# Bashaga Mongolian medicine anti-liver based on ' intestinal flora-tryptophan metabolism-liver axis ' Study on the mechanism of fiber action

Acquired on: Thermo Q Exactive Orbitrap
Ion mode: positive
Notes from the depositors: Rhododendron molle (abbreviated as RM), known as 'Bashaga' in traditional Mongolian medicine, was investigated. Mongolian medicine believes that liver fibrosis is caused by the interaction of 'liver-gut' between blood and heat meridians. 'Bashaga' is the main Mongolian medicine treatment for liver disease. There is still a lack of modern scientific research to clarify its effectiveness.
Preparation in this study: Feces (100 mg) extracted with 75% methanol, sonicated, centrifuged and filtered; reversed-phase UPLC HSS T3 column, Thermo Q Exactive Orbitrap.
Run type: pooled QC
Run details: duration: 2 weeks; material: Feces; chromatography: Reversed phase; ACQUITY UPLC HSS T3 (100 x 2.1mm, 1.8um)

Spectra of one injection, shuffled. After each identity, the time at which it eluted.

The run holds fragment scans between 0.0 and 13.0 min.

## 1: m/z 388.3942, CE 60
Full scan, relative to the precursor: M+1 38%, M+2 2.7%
58.066 = 29% (C3H8N+)
65.039 = 6% (C5H5+)
79.055 = 3%
91.055 = 100% (C7H7+)
93.071 = 2%
296.332 = 13% (C20H42N+ (C7H8 lost))
388.394 = 36% (precursor)
## 2: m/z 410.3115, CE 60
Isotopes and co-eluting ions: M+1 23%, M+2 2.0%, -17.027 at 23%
55.055 = 7% (C4H7+)
57.071 = 22% (C4H9+)
67.055 = 7% (C5H7+)
69.071 = 3%
71.086 = 29% (C5H11+)
73.029 = 100% (C3H5O2+)
79.055 = 3%
81.071 = 7% (C6H9+)
85.102 = 14% (C6H13+)
89.060 = 35% (C4H9O2+)
91.055 = 3%
95.086 = 3%
105.070 = 3%
107.086 = 3%
123.044 = 13% (C7H7O2+)
133.086 = 11% (C6H13O3+)
175.121 = 3%
349.707 = 3%
## 3: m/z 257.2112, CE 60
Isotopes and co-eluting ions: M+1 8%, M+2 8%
55.055 = 20% (C4H7+)
57.034 = 52% (C3H5O+)
57.071 = 100% (C4H9+)
67.055 = 22% (C5H7+)
69.071 = 4% (C5H9+)
71.086 = 27% (C5H11+)
80.902 = 4%
81.071 = 13% (C6H9+)
83.086 = 6% (C6H11+)
85.102 = 8% (C6H13+)
95.086 = 33% (C7H11+)
103.076 = 5% (C5H11O2+)
109.102 = 15% (C8H13+)
257.212 = 24% (precursor)
## 4: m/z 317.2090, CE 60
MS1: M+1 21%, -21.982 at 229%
91.055 = 20% (C7H7+)
93.962 = 15%
98.985 = 29%
317.209 = 100% (precursor)
## 5: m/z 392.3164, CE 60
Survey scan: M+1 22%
57.071 = 6% (C4H9+)
79.055 = 4% (C6H7+)
105.070 = 6% (C8H9+)
107.050 = 100% (C7H7O+)
133.065 = 10% (C9H9O+)
168.102 = 14% (C9H14NO2+)

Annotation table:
1 (388.3942): Composition C27H50N+; not identified further. Likely class: Benzene and substituted derivatives. Elutes at 8.4 min.
2 (410.3115): Tentative composition C20H44NO7+. Elutes at 8.4 min.
3 (257.2112): C15H30O4, seen as [M+H-H2O]+: MG 12:0. Class: monoacylglycerol. Elutes at 7.3 min.
4 (317.2090): Composition C18H30NaO3+; not identified further. Another ion of the same compound would help confirm this. Elutes at 7.9 min.
5 (392.3164): Ion C24H42NO3+, likely [M+H]+ of C24H41NO3; structure open. Likely class: Benzene and substituted derivatives. Elutes at 8.8 min.
Chance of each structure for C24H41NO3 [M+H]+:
- CCCCCCCCCCCCCCC(=O)NC(CO)Cc1ccc(O)cc1 (in silico): 0.16
- not listed: 0.84
